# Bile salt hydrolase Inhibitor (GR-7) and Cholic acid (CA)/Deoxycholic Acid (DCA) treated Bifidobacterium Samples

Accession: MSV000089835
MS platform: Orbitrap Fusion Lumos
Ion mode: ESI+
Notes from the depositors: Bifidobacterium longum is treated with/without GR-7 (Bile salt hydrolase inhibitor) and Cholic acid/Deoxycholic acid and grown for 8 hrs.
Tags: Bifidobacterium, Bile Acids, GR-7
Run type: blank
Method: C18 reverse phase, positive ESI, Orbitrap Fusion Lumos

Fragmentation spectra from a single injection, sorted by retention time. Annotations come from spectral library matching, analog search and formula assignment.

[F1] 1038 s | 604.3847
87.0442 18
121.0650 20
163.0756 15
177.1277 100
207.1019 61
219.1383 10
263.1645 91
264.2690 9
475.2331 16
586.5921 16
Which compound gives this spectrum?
[M+NH4]+ of C34H50O8: Cc1cc(CCC(=O)OCCOCCOCCOC(=O)CCc2cc(C)c(O)c(C(C)(C)C)c2)cc(C(C)(C)C)c1O, or an isomer much like it. Class: Benzene and substituted derivatives.
Chance of each structure for C34H50O8 [M+NH4]+: Cc1cc(CCC(=O)OCCOCCOCCOC(=O)CCc2cc(C)c(O)c(C(C)(C)C)c2)cc(C(C)(C)C)c1O, p=0.41 | not listed, p=0.59
Assigned peaks: 87.0442 C4H7O2+ | 121.0650 C8H9O+ | 163.0756 C10H11O2+ | 177.1277 C12H17O+ | 207.1019 C12H15O3+ | 219.1383 C14H19O2+ | 263.1645 C16H23O3+ | 264.2690 C18H34N+ | 475.2331 C26H35O8+

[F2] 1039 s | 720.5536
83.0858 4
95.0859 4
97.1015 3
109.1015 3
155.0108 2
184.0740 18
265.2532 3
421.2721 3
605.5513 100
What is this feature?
Ion formula C39H79NO8P+; adduct and structure open. Class: Glycerophospholipids.
Assigned peaks: 184.0740 C5H15NO4P+

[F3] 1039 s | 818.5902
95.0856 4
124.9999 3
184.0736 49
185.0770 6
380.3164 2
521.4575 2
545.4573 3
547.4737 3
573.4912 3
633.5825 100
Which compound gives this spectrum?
phosphatidylserine; PS 38:1; C44H84NO10P; [M+H]+.
Assigned peaks: 633.5825 C41H77O4+

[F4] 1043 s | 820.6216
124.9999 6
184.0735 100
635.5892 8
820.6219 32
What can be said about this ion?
Level 3: PC O-40:6 | C48H86NO7P | [M+H]+.
Assigned peaks: 124.9999 C2H6O4P+ | 184.0735 C5H15NO4P+ | 820.6219 C48H87NO7P+ precursor

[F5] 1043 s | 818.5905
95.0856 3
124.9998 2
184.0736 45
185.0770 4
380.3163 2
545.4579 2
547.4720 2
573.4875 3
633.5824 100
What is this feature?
PS 38:1, C44H84NO10P, [M+H]+; phosphatidylserine by its class-specific fragments.
Assigned peaks: 633.5824 C41H77O4+

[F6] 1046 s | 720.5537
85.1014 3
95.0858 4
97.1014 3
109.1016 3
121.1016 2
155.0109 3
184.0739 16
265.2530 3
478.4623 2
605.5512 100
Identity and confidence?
Ion formula C39H79NO8P+; adduct and structure open. Class: Glycerophospholipids.
Assigned peaks: 184.0739 C5H15NO4P+

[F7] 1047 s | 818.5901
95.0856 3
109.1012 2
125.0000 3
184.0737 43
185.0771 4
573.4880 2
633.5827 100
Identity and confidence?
Fragments are those of a phosphatidylserine. Mass fits PS 38:1, C44H84NO10P, as [M+H]+.
Assigned peaks: 633.5827 C41H77O4+

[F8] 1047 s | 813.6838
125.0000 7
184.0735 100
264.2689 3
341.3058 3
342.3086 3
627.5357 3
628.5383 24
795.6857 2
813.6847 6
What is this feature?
[M+H]+ of SM 42:2;O2, C47H93N2O6P (rule-based lipid annotation). Sum composition; the individual chains are not resolved.
Assigned peaks: 125.0000 C2H6O4P+ | 184.0735 C5H15NO4P+ | 813.6847 C47H94N2O6P+ precursor

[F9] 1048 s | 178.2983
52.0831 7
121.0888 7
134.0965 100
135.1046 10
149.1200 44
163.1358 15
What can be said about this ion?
No annotation.

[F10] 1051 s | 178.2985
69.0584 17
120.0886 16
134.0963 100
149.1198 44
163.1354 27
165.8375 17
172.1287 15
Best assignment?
Not annotated.

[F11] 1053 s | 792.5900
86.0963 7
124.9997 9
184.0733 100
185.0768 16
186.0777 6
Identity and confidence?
Level 3: PC O-38:6 | C46H82NO7P | [M+H]+. Only the total of carbons and double bonds is known.
Assigned peaks: 86.0963 C5H12N+ | 124.9997 C2H6O4P+ | 184.0733 C5H15NO4P+

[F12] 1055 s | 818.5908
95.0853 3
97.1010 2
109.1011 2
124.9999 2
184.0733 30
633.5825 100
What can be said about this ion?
Lipid: PS 38:1 (C44H84NO10P, [M+H]+).
Assigned peaks: 633.5825 C41H77O4+

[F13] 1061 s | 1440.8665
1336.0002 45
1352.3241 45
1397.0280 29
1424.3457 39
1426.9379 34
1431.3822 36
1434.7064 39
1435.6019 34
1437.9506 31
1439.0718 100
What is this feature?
No annotation.

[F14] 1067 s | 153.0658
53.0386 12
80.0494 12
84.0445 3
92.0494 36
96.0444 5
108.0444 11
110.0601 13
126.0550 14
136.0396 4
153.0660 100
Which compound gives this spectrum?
C7H8N2O2, [M+H]+: Cn1ccc(=O)c(C(=N)O)c1 or an isomer (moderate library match). Alternative with the same formula: N1-Methyl-2-pyridone-5-carboxamide (Cn1cc(C(=N)O)ccc1=O).
Assigned peaks: 53.0386 C4H5+ | 80.0494 C5H6N+ (loss of C2H3NO2) | 84.0445 C4H6NO+ (loss of C3H3NO) | 92.0494 C6H6N+ (loss of CH3NO2) | 108.0444 C6H6NO+ (loss of CH3NO) | 136.0396 C7H6NO2+ (loss of NH3) | 153.0660 C7H9N2O2+ precursor

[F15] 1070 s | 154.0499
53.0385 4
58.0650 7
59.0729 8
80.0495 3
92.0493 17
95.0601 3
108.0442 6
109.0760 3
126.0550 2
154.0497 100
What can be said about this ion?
Ion C7H8NO3+, likely [M+H]+ of C7H7NO3; structure open.
Assigned peaks: 53.0385 C4H5+ | 80.0495 C5H6N+ (loss of C2H2O3) | 92.0493 C6H6N+ (loss of CH2O3) | 108.0442 C6H6NO+ (loss of CH2O2) | 126.0550 C6H8NO2+ (loss of CO) | 154.0497 C7H8NO3+ precursor

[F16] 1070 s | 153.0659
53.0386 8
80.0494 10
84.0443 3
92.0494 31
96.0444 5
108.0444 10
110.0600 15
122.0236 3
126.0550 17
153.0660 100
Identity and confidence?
[M+H]+ of C7H8N2O2: N1-Methyl-2-pyridone-5-carboxamide, Cn1cc(C(N)=O)ccc1=O, or an isomer much like it. Class: Pyridines and derivatives.
Chance of each structure for C7H8N2O2 [M+H]+: N1-Methyl-2-pyridone-5-carboxamide, Cn1cc(C(N)=O)ccc1=O, p=0.48 | not listed, p=0.52
Assigned peaks: 53.0386 C4H5+ | 80.0494 C5H6N+ (loss of C2H3NO2) | 84.0443 C4H6NO+ (loss of C3H3NO) | 92.0494 C6H6N+ (loss of CH3NO2) | 96.0444 C5H6NO+ (loss of C2H3NO) | 108.0444 C6H6NO+ (loss of CH3NO) | 110.0600 C6H8NO+ (loss of HNCO) | 122.0236 C6H4NO2+ (loss of CH5N) | 126.0550 C6H8NO2+ (loss of HCN) | 153.0660 C7H9N2O2+ precursor

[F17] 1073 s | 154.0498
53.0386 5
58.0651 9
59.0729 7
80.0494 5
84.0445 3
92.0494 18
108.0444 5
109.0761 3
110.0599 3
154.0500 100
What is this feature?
Ion C7H8NO3+, likely [M+H]+ of C7H7NO3; structure open.
Assigned peaks: 53.0386 C4H5+ | 80.0494 C5H6N+ (loss of C2H2O3) | 84.0445 C4H6NO+ (loss of C3H2O2) | 92.0494 C6H6N+ (loss of CH2O3) | 108.0444 C6H6NO+ (loss of CH2O2) | 110.0599 C6H8NO+ (loss of CO2) | 154.0500 C7H8NO3+ precursor

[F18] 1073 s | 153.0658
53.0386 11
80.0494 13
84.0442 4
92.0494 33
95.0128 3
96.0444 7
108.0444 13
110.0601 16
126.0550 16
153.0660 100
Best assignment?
[M+H]+ of C7H8N2O2: N1-Methyl-2-pyridone-5-carboxamide, Cn1cc(C(N)=O)ccc1=O, or an isomer much like it. Class: Pyridines and derivatives.
Chance of each structure for C7H8N2O2 [M+H]+: N1-Methyl-2-pyridone-5-carboxamide, Cn1cc(C(N)=O)ccc1=O, p=0.48 | not listed, p=0.52
Assigned peaks: 53.0386 C4H5+ | 80.0494 C5H6N+ (loss of C2H3NO2) | 84.0442 C4H6NO+ (loss of C3H3NO) | 92.0494 C6H6N+ (loss of CH3NO2) | 95.0128 C5H3O2+ (loss of C2H6N2) | 96.0444 C5H6NO+ (loss of C2H3NO) | 108.0444 C6H6NO+ (loss of CH3NO) | 110.0601 C6H8NO+ (loss of HNCO) | 126.0550 C6H8NO2+ (loss of HCN) | 153.0660 C7H9N2O2+ precursor

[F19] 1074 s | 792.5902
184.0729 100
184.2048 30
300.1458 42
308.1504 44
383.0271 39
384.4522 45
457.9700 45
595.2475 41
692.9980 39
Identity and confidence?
[M+H]+ of PC O-38:6, C46H82NO7P (rule-based lipid annotation). Sum composition; the individual chains are not resolved.
Assigned peaks: 184.0729 C5H15NO4P+

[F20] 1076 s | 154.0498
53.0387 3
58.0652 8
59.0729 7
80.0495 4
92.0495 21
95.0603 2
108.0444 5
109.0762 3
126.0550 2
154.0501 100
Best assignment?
Ion C7H8NO3+, likely [M+H]+ of C7H7NO3; structure open.
Assigned peaks: 53.0387 C4H5+ | 80.0495 C5H6N+ (loss of C2H2O3) | 92.0495 C6H6N+ (loss of CH2O3) | 108.0444 C6H6NO+ (loss of CH2O2) | 126.0550 C6H8NO2+ (loss of CO) | 154.0501 C7H8NO3+ precursor

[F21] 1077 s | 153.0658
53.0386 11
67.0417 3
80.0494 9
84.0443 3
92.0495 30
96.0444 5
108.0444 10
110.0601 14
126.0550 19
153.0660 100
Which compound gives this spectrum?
[M+H]+ of C7H8N2O2: N1-Methyl-2-pyridone-5-carboxamide, Cn1cc(C(N)=O)ccc1=O, or an isomer much like it. Class: Pyridines and derivatives.
Chance of each structure for C7H8N2O2 [M+H]+: N1-Methyl-2-pyridone-5-carboxamide, Cn1cc(C(N)=O)ccc1=O, p=0.48 | not listed, p=0.52
Assigned peaks: 53.0386 C4H5+ | 80.0494 C5H6N+ (loss of C2H3NO2) | 84.0443 C4H6NO+ (loss of C3H3NO) | 92.0495 C6H6N+ (loss of CH3NO2) | 96.0444 C5H6NO+ (loss of C2H3NO) | 108.0444 C6H6NO+ (loss of CH3NO) | 110.0601 C6H8NO+ (loss of HNCO) | 126.0550 C6H8NO2+ (loss of HCN) | 153.0660 C7H9N2O2+ precursor

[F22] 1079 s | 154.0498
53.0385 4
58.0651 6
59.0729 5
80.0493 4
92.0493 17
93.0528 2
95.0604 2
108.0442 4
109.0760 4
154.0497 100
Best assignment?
Ion C7H8NO3+, likely [M+H]+ of C7H7NO3; structure open.
Assigned peaks: 53.0385 C4H5+ | 80.0493 C5H6N+ (loss of C2H2O3) | 92.0493 C6H6N+ (loss of CH2O3) | 108.0442 C6H6NO+ (loss of CH2O2) | 154.0497 C7H8NO3+ precursor

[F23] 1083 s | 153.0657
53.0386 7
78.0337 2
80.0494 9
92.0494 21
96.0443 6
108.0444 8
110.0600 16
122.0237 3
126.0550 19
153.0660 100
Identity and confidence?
Formula C7H8N2O2, ion [M+H]+. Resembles N1-Methyl-2-pyridone-5-carboxamide (Cn1cc(C(=N)O)ccc1=O) but not peak for peak; possibly an isomer. Belongs to Pyridines and derivatives.
Assigned peaks: 53.0386 C4H5+ | 78.0337 C5H4N+ (loss of C2H5NO2) | 80.0494 C5H6N+ (loss of C2H3NO2) | 92.0494 C6H6N+ (loss of CH3NO2) | 108.0444 C6H6NO+ (loss of CH3NO) | 110.0600 C6H8NO+ (loss of HNCO) | 122.0237 C6H4NO2+ (loss of CH5N) | 153.0660 C7H9N2O2+ precursor

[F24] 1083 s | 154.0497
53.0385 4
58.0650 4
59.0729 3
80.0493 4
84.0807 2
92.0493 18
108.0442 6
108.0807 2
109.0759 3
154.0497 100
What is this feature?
Ion C7H8NO3+, likely [M+H]+ of C7H7NO3; structure open.
Assigned peaks: 53.0385 C4H5+ | 80.0493 C5H6N+ (loss of C2H2O3) | 92.0493 C6H6N+ (loss of CH2O3) | 108.0442 C6H6NO+ (loss of CH2O2) | 154.0497 C7H8NO3+ precursor

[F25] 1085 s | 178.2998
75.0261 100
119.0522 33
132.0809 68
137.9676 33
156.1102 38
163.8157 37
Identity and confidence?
Unknown.

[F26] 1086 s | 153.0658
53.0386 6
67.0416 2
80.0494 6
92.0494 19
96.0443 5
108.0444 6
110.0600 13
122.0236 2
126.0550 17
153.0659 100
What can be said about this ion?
Formula C7H8N2O2, ion [M+H]+. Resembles N1-Methyl-2-pyridone-5-carboxamide (C(=N)(O)c1ccc(=O)n(C)c1) but not peak for peak; possibly an isomer.
Assigned peaks: 53.0386 C4H5+ | 80.0494 C5H6N+ (loss of C2H3NO2) | 92.0494 C6H6N+ (loss of CH3NO2) | 108.0444 C6H6NO+ (loss of CH3NO) | 110.0600 C6H8NO+ (loss of HNCO) | 122.0236 C6H4NO2+ (loss of CH5N) | 153.0659 C7H9N2O2+ precursor

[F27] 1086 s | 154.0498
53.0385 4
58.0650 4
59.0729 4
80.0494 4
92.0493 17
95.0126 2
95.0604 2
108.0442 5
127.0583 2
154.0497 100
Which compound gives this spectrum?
Ion C7H8NO3+, likely [M+H]+ of C7H7NO3; structure open.
Assigned peaks: 53.0385 C4H5+ | 80.0494 C5H6N+ (loss of C2H2O3) | 92.0493 C6H6N+ (loss of CH2O3) | 95.0126 C5H3O2+ (loss of C2H5NO) | 108.0442 C6H6NO+ (loss of CH2O2) | 154.0497 C7H8NO3+ precursor

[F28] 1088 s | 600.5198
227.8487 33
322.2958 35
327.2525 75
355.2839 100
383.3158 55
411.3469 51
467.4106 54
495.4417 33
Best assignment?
Ion formula C35H70NO6+; adduct and structure open. Class: Glycerolipids.
Assigned peaks: 327.2525 C19H35O4+ | 355.2839 C21H39O4+ | 383.3158 C23H43O4+ | 411.3469 C25H47O4+ | 467.4106 C32H53NO+• | 495.4417 C31H59O4+

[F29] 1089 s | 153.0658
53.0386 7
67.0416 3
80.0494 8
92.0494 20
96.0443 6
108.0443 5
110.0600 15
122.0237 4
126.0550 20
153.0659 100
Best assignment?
[M+H]+ of C7H8N2O2: N1-Methyl-2-pyridone-5-carboxamide, Cn1cc(C(N)=O)ccc1=O, or an isomer much like it. Class: Pyridines and derivatives.
Chance of each structure for C7H8N2O2 [M+H]+: N1-Methyl-2-pyridone-5-carboxamide, Cn1cc(C(N)=O)ccc1=O, p=0.48 | not listed, p=0.52
Assigned peaks: 53.0386 C4H5+ | 80.0494 C5H6N+ (loss of C2H3NO2) | 92.0494 C6H6N+ (loss of CH3NO2) | 96.0443 C5H6NO+ (loss of C2H3NO) | 108.0443 C6H6NO+ (loss of CH3NO) | 110.0600 C6H8NO+ (loss of HNCO) | 122.0237 C6H4NO2+ (loss of CH5N) | 126.0550 C6H8NO2+ (loss of HCN) | 153.0659 C7H9N2O2+ precursor

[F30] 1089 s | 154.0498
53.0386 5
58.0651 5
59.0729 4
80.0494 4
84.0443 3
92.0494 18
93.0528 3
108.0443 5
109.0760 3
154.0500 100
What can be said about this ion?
Ion C7H8NO3+, likely [M+H]+ of C7H7NO3; structure open.
Assigned peaks: 53.0386 C4H5+ | 80.0494 C5H6N+ (loss of C2H2O3) | 84.0443 C4H6NO+ (loss of C3H2O2) | 92.0494 C6H6N+ (loss of CH2O3) | 108.0443 C6H6NO+ (loss of CH2O2) | 154.0500 C7H8NO3+ precursor
